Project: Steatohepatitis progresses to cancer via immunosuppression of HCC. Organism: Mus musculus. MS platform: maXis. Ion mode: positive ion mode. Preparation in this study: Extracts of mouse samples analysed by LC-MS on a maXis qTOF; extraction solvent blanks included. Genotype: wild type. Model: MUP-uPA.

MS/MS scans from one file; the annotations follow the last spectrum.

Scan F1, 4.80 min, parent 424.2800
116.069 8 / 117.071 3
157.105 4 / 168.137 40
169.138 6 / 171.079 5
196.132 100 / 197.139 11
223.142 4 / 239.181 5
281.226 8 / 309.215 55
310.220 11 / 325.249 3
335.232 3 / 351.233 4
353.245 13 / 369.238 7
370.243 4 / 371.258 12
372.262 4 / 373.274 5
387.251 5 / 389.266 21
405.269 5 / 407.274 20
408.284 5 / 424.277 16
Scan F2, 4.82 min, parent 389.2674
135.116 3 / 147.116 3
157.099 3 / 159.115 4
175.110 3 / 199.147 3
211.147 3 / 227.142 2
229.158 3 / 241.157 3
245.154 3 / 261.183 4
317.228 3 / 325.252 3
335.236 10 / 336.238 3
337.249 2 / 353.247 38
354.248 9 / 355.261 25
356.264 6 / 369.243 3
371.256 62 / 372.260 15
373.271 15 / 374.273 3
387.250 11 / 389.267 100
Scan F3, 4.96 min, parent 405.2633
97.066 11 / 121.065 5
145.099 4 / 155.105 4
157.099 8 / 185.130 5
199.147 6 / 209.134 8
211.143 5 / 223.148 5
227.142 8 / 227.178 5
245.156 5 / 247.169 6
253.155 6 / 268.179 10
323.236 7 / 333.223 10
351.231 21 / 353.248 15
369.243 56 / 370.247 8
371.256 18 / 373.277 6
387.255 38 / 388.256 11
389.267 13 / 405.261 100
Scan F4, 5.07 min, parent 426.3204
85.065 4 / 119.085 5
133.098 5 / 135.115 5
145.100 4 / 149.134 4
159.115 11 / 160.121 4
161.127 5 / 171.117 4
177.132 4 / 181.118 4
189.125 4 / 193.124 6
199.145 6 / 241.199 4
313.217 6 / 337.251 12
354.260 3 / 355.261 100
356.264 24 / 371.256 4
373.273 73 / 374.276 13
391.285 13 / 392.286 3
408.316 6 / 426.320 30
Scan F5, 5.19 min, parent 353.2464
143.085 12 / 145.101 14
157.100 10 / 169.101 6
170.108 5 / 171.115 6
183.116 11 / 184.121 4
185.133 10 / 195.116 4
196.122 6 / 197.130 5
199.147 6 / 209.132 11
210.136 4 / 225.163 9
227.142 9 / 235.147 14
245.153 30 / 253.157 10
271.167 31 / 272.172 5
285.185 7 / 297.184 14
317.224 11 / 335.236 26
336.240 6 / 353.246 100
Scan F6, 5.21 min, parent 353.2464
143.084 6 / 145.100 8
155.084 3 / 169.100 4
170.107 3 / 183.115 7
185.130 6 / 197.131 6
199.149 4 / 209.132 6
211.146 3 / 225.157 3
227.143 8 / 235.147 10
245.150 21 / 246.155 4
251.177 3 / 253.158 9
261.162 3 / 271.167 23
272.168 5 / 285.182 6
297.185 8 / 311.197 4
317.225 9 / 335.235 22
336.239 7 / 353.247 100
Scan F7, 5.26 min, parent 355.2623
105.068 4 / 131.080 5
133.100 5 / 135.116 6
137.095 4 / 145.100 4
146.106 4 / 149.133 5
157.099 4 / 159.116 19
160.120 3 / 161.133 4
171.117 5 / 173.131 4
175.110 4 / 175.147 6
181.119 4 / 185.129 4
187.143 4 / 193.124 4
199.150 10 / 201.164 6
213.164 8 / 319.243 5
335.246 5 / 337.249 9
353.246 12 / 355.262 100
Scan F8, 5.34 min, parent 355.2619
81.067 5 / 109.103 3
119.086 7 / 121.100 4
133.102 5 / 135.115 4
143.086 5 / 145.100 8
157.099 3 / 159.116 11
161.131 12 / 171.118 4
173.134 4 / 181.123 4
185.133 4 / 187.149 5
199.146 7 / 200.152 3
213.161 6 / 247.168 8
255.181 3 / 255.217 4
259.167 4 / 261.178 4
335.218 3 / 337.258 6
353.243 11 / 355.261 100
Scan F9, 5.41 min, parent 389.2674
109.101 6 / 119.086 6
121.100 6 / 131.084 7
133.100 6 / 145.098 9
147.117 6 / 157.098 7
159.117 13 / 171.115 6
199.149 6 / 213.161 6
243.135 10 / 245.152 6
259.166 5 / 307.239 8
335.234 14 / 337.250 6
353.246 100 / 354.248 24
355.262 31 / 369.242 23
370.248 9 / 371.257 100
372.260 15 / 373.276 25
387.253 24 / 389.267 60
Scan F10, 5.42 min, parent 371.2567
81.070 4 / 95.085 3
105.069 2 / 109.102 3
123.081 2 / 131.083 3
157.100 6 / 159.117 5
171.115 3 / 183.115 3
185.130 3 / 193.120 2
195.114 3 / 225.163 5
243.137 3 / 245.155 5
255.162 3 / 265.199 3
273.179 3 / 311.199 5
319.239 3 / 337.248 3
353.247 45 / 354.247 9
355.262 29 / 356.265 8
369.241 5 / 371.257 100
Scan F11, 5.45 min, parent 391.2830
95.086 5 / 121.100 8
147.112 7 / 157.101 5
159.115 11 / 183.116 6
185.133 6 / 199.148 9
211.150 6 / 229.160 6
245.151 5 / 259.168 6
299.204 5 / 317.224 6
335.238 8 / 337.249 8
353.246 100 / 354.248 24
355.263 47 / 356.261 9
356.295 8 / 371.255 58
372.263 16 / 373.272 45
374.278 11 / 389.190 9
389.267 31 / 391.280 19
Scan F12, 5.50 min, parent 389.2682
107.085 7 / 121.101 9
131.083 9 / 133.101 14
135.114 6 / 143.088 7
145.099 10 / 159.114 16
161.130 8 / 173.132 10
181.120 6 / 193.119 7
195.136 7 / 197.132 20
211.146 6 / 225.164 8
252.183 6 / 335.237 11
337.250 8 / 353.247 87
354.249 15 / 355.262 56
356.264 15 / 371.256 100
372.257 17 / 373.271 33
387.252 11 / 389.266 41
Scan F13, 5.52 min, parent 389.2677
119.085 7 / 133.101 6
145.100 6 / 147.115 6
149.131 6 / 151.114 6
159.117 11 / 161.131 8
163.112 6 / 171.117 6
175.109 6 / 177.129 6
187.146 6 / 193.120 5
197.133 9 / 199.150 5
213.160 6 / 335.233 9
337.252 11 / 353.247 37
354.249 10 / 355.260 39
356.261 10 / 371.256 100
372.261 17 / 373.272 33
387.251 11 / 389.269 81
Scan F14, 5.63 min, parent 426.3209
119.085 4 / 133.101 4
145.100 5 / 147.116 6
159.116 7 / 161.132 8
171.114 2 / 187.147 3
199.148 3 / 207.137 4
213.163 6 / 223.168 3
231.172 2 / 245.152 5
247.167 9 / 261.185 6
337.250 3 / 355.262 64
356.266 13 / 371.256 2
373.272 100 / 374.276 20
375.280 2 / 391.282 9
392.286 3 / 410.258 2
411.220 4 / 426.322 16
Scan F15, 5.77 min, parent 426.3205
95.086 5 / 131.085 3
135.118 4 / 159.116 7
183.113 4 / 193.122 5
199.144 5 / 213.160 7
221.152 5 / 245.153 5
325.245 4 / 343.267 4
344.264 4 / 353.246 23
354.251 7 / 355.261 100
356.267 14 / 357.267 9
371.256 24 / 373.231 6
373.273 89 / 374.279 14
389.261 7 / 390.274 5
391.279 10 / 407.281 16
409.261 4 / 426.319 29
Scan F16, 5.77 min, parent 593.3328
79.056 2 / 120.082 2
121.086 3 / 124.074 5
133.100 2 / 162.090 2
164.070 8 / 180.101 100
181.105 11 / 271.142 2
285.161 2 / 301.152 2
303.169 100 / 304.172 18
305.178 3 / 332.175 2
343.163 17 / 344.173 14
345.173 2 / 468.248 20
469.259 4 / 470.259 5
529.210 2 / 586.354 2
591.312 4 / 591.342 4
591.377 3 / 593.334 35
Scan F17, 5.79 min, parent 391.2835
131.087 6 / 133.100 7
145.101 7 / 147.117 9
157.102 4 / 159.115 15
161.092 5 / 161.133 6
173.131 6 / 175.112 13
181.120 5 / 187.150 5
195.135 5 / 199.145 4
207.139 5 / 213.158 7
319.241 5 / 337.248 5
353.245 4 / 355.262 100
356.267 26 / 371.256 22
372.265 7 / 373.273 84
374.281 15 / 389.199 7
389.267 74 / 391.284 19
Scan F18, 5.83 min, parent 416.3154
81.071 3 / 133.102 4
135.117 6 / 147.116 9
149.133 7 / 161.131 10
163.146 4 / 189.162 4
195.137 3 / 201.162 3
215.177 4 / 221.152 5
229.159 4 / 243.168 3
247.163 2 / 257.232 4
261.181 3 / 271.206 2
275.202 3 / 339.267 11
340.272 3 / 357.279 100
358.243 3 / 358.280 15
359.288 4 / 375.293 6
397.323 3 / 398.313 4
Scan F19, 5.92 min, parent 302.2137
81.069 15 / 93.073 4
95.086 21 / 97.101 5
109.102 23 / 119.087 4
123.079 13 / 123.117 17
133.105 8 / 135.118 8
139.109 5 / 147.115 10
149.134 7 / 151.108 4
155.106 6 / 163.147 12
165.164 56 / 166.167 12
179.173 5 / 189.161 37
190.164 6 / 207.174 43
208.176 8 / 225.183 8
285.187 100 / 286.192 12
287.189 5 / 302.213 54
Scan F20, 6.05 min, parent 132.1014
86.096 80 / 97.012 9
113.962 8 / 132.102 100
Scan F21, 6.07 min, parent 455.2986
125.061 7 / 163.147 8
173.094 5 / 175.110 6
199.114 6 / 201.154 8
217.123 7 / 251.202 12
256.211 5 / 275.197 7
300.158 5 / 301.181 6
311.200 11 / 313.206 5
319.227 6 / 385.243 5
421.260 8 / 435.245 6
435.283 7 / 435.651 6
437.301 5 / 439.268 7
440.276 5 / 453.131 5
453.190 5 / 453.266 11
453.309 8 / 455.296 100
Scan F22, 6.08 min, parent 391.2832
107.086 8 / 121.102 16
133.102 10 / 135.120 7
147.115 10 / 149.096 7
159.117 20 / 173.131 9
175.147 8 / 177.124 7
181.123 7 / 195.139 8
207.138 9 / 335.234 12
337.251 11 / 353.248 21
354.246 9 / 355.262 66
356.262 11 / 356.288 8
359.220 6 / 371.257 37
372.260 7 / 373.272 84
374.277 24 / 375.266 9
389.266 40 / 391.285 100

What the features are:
F1 (424.2800): Likely formula C22H37N3O5 ([M+H]+, ion C22H38N3O5+). Estimated probability 0.95.
Peaks:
- 116.069 C5H10NO2+
- 168.137 C10H18NO+
- 171.079 C12H11O+
- 196.132 C11H18NO2+
- 223.142 C12H19N2O2+
- 281.226 C21H29+
- 309.215 C17H29N2O3+
- 369.238 C19H33N2O5+ loss of C3H5N
- 424.277 C22H38N3O5+ precursor
F2 (389.2674): The ion is C24H37O4+. Class: Steroids and steroid derivatives.
Peaks:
- 135.116 C10H15+
- 147.116 C11H15+
- 157.099 C12H13+
- 159.115 C12H15+
- 175.110 C12H15O+
- 199.147 C15H19+
- 211.147 C16H19+
- 229.158 C16H21O+
- 241.157 C17H21O+
- 245.154 C16H21O2+
- 261.183 C17H25O2+
- 317.228 C24H29+ loss of H8O4
- 325.252 C23H33O+ loss of CH2O2 + H2O
- 335.236 C24H31O+ loss of 3 H2O
- 353.247 C24H33O2+ loss of 2 H2O
- 371.256 C24H35O3+ loss of H2O
- 389.267 C24H37O4+ precursor
F3 (405.2633): The ion is C24H37O5+. Estimated probability 1.00.
Peaks:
- 97.066 C6H9O+
- 121.065 C8H9O+
- 155.105 C9H15O2+
- 157.099 C12H13+
- 199.147 C15H19+
- 227.142 C16H19O+
- 227.178 C17H23+
- 247.169 C16H23O2+
- 323.236 C23H31O+ loss of CH6O4
- 333.223 C24H29O+ loss of H8O4
- 351.231 C24H31O2+ loss of 3 H2O
- 369.243 C24H33O3+ loss of 2 H2O
- 387.255 C24H35O4+ loss of H2O
- 405.261 C24H37O5+ precursor
F4 (426.3204): Formula C24H40O5, ion [M+NH4]+. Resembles cholic acid (CC(CCC(=O)O)C1CCC2C3C(O)CC4CC(O)CCC4(C)C3CC(O)C12C) but not peak for peak; possibly an isomer.
Peaks:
- 119.085 C9H11+
- 145.100 C11H13+
- 159.115 C12H15+
- 171.117 C13H15+
- 337.251 C24H33O+ loss of H11NO4
- 355.261 C24H35O2+ loss of H9NO3
- 373.273 C24H37O3+ loss of 2 H2O + NH3
- 391.285 C24H39O4+ loss of H2O + NH3
- 426.320 C24H44NO5+ precursor
F5 (353.2464): The ion is C24H33O2+. Estimated probability 1.00.
Peaks:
- 143.085 C11H11+
- 145.101 C11H13+
- 157.100 C12H13+
- 169.101 C13H13+
- 171.115 C13H15+
- 183.116 C14H15+
- 185.133 C14H17+
- 195.116 C15H15+
- 197.130 C15H17+
- 199.147 C15H19+
- 209.132 C16H17+
- 225.163 C17H21+
- 227.142 C16H19O+
- 235.147 C18H19+
- 245.153 C16H21O2+
- 253.157 C18H21O+
- 271.167 C18H23O2+ loss of C6H10
- 285.185 C19H25O2+ loss of C5H8
- 297.184 C20H25O2+ loss of C4H8
- 317.224 C24H29+ loss of 2 H2O
- 335.236 C24H31O+ loss of H2O
- 353.246 C24H33O2+ precursor
F6 (353.2464): The ion is C24H33O2+. Estimated probability 1.00.
Peaks:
- 143.084 C11H11+
- 145.100 C11H13+
- 155.084 C12H11+
- 169.100 C13H13+
- 183.115 C14H15+
- 185.130 C14H17+
- 197.131 C15H17+
- 199.149 C15H19+
- 209.132 C16H17+
- 211.146 C16H19+
- 227.143 C16H19O+
- 235.147 C18H19+
- 245.150 C16H21O2+
- 251.177 C19H23+
- 253.158 C18H21O+
- 271.167 C18H23O2+ loss of C6H10
- 285.182 C19H25O2+ loss of C5H8
- 297.185 C20H25O2+ loss of C4H8
- 311.197 C21H27O2+ loss of C3H6
- 317.225 C24H29+ loss of 2 H2O
- 335.235 C24H31O+ loss of H2O
- 353.247 C24H33O2+ precursor
F7 (355.2623): The ion is C24H35O2+.
Possible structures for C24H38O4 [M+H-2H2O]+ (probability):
- CC(CCC(=O)O)C1CCC2C3CC(=O)C4CC(O)CCC4(C)C3CCC12C 8%
- 7alpha-hydroxy-3-oxo-5beta-cholan-24-oate, CC(CCC(=O)O)C1CCC2C3C(O)CC4CC(=O)CCC4(C)C3CCC12C 7%
- not listed 85%
Peaks:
- 105.068 C8H9+
- 133.100 C10H13+
- 135.116 C10H15+
- 137.095 C9H13O+
- 145.100 C11H13+
- 149.133 C11H17+
- 159.116 C12H15+
- 161.133 C12H17+
- 171.117 C13H15+
- 173.131 C13H17+
- 175.110 C12H15O+
- 175.147 C13H19+
- 201.164 C15H21+
- 213.164 C16H21+
- 319.243 C24H31+ loss of 2 H2O
- 337.249 C24H33O+ loss of H2O
- 355.262 C24H35O2+ precursor
F8 (355.2619): Tentative composition C24H35O2+.
Peaks:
- 119.086 C9H11+
- 121.100 C9H13+
- 133.102 C10H13+
- 135.115 C10H15+
- 143.086 C11H11+
- 145.100 C11H13+
- 157.099 C12H13+
- 159.116 C12H15+
- 161.131 C12H17+
- 181.123 C11H17O2+
- 185.133 C14H17+
- 187.149 C14H19+
- 199.146 C15H19+
- 213.161 C16H21+
- 247.168 C16H23O2+
- 259.167 C17H23O2+ loss of C7H12
- 355.261 C24H35O2+ precursor
F9 (389.2674): The ion is C24H37O4+. Estimated probability 1.00.
Peaks:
- 109.101 C8H13+
- 119.086 C9H11+
- 121.100 C9H13+
- 131.084 C10H11+
- 133.100 C10H13+
- 147.117 C11H15+
- 159.117 C12H15+
- 171.115 C13H15+
- 199.149 C15H19+
- 213.161 C16H21+
- 243.135 C16H19O2+
- 245.152 C16H21O2+
- 259.166 C17H23O2+
- 307.239 C23H31+ loss of CH6O4
- 335.234 C24H31O+ loss of 3 H2O
- 353.246 C24H33O2+ loss of 2 H2O
- 371.257 C24H35O3+ loss of H2O
- 389.267 C24H37O4+ precursor
F10 (371.2567): The ion is C24H35O3+. May be an in-source fragment. Estimated probability 1.00.
Peaks:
- 81.070 C6H9+
- 95.085 C7H11+
- 105.069 C8H9+
- 109.102 C8H13+
- 123.081 C8H11O+
- 157.100 C12H13+
- 159.117 C12H15+
- 171.115 C13H15+
- 183.115 C14H15+
- 193.120 C12H17O2+
- 195.114 C15H15+
- 225.163 C17H21+
- 243.137 C16H19O2+
- 311.199 C21H27O2+ loss of C3H8O
- 353.247 C24H33O2+ loss of H2O
- 371.257 C24H35O3+ precursor
F11 (391.2830): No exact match. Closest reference: 2b-Hydroxycholate, CC(CCC(=O)O)C1CCC2C3C(O)CC4CC(O)C(O)CC4(C)C3CC(O)C12C ([M+H]+ 425.2898), shifted by -34.0055 (-H2O2). That gives C24H38O4 ([M+H]+). The scaffold is a hypothesis.
Peaks:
- 157.101 C12H13+
- 159.115 C12H15+
- 183.116 C14H15+
- 185.133 C14H17+
- 199.148 C15H19+
- 245.151 C16H21O2+
- 259.168 C17H23O2+
- 337.249 C24H33O+ loss of 3 H2O
- 355.263 C24H35O2+ loss of 2 H2O
- 391.280 C24H39O4+ precursor
F12 (389.2682): The ion is C24H37O4+. Class: Steroids and steroid derivatives.
Peaks:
- 107.085 C8H11+
- 121.101 C9H13+
- 133.101 C10H13+
- 145.099 C11H13+
- 173.132 C13H17+
- 195.136 C12H19O2+
- 197.132 C15H17+
- 211.146 C16H19+
- 225.164 C17H21+
- 335.237 C24H31O+ loss of 3 H2O
- 353.247 C24H33O2+ loss of 2 H2O
- 371.256 C24H35O3+ loss of H2O
- 389.266 C24H37O4+ precursor
F13 (389.2677): The ion is C24H37O4+.
Peaks:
- 119.085 C9H11+
- 133.101 C10H13+
- 145.100 C11H13+
- 147.115 C11H15+
- 149.131 C11H17+
- 159.117 C12H15+
- 161.131 C12H17+
- 163.112 C11H15O+
- 171.117 C13H15+
- 187.146 C14H19+
- 193.120 C12H17O2+
- 197.133 C15H17+
- 335.233 C24H31O+ loss of 3 H2O
- 353.247 C24H33O2+ loss of 2 H2O
- 371.256 C24H35O3+ loss of H2O
- 389.269 C24H37O4+ precursor
F14 (426.3209): cholic acid, C24H40O5, [M+NH4]+, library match (level 2). SMILES CC(CCC(=O)O)C1CCC2C3C(O)CC4CC(O)CCC4(C)C3CC(O)C12C.
Peaks:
- 119.085 C9H11+
- 133.101 C10H13+
- 145.100 C11H13+
- 147.116 C11H15+
- 159.116 C12H15+
- 161.132 C12H17+
- 199.148 C15H19+
- 213.163 C16H21+
- 337.250 C24H33O+ loss of H11NO4
- 355.262 C24H35O2+ loss of H9NO3
- 373.272 C24H37O3+ loss of 2 H2O + NH3
- 391.282 C24H39O4+ loss of H2O + NH3
- 426.322 C24H44NO5+ precursor
F15 (426.3205): Formula C24H40O5, ion [M+NH4]+. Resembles cholic acid (CC(CCC(=O)O)C1CCC2C3C(O)CC4CC(O)CCC4(C)C3CC(O)C12C) but not peak for peak; possibly an isomer.
Peaks:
- 95.086 C7H11+
- 131.085 C10H11+
- 159.116 C12H15+
- 355.261 C24H35O2+ loss of H9NO3
- 373.273 C24H37O3+ loss of 2 H2O + NH3
- 426.319 C24H44NO5+ precursor
F16 (593.3328): Likely formula C33H44N4O6 ([M+H]+, ion C33H45N4O6+). Class: Tetrapyrroles and derivatives. Estimated probability 0.98.
Possible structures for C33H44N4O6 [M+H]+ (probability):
- Urobilinogen, CCC1=C(C)C(Cc2[nH]c(Cc3[nH]c(CC4NC(=O)C(C)=C4CC)c(C)c3CCC(=O)O)c(CCC(=O)O)c2C)NC1=O 47%
- CCC1=C(C)C(Cc2[nH]c(Cc3[nH]c(CC4NC(=O)C(CC)=C4C)c(C)c3CCC(=O)O)c(CCC(=O)O)c2C)NC1=O 14%
- not listed 39%
Peaks:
- 124.074 C7H10NO+
- 164.070 C9H10NO2+
- 180.101 C10H14NO2+
- 303.169 C17H23N2O3+
- 344.173 C22H22N3O+
- 470.259 C26H36N3O5+
- 593.334 C33H45N4O6+ precursor
F17 (391.2835): The ion is C24H39O4+. Class: Steroids and steroid derivatives. Estimated probability 1.00.
Peaks:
- 133.100 C10H13+
- 145.101 C11H13+
- 147.117 C11H15+
- 159.115 C12H15+
- 161.133 C12H17+
- 173.131 C13H17+
- 175.112 C12H15O+
- 195.135 C12H19O2+
- 199.145 C15H19+
- 207.139 C13H19O2+
- 319.241 C24H31+ loss of H8O4
- 355.262 C24H35O2+ loss of 2 H2O
- 373.273 C24H37O3+ loss of H2O
- 391.284 C24H39O4+ precursor
F18 (416.3154): The ion is C26H42NO3+. Class: Steroids and steroid derivatives.
Peaks:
- 135.117 C10H15+
- 147.116 C11H15+
- 149.133 C11H17+
- 161.131 C12H17+
- 189.162 C14H21+
- 221.152 C14H21O2+
- 339.267 C24H35O+ loss of C2H7NO2
- 357.279 C24H37O2+ loss of C2H5NO
F19 (302.2137): The ion is C16H32NO2S+. Estimated probability 0.97.
Peaks:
- 81.069 C6H9+
- 95.086 C7H11+
- 97.101 C7H13+
- 109.102 C8H13+
- 119.087 C6H15S+
- 123.079 C8H11O+
- 123.117 C9H15+
- 133.105 C7H17S+
- 147.115 C11H15+
- 155.106 C9H15O2+
- 163.147 C12H19+
- 165.164 C12H21+
- 207.174 C14H23O+ loss of C2H9NOS
- 225.183 C14H25O2+ loss of C2H7NS
- 285.187 C16H29O2S+ loss of NH3
- 302.213 C16H32NO2S+ precursor
F20 (132.1014): Likely formula C6H13NO2 ([M+H]+, ion C6H14NO2+). Class: Carboxylic acids and derivatives.
Possible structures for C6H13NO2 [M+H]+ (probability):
- Isoleucine, CCC(C)C(N)C(=O)O 27%
- Leucine, CC(C)CC(N)C(=O)O 5%
- not listed 68%
Peaks:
- 86.096 C5H12N+ loss of CH2O2
- 132.102 C6H14NO2+ precursor
F21 (455.2986): No confident match or formula.
F22 (391.2832): The ion is C24H39O4+. Class: Steroids and steroid derivatives.
Peaks:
- 107.086 C8H11+
- 121.102 C9H13+
- 133.102 C10H13+
- 147.115 C11H15+
- 149.096 C10H13O+
- 159.117 C12H15+
- 173.131 C13H17+
- 175.147 C13H19+
- 195.139 C12H19O2+
- 207.138 C13H19O2+
- 337.251 C24H33O+ loss of 3 H2O
- 355.262 C24H35O2+ loss of 2 H2O
- 373.272 C24H37O3+ loss of H2O
- 391.285 C24H39O4+ precursor
